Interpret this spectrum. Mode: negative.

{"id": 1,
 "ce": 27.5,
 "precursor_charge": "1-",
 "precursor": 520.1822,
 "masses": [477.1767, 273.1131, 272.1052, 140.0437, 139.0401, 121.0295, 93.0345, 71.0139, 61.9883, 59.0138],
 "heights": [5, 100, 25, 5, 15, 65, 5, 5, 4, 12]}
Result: Ion formula probably C25H30NO11-. Estimated probability 0.61.
Peak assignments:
59.0138: C2H3O2-
71.0139: C3H3O2-
93.0345: C6H5O-
121.0295: C7H5O2-
139.0401: C7H7O3-
272.1052: C16H16O4-•
273.1131: C16H17O4-
477.1767: C24H29O10-

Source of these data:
Organism listed for the study: Stemona japonica
MS platform: Q Exactive
Study: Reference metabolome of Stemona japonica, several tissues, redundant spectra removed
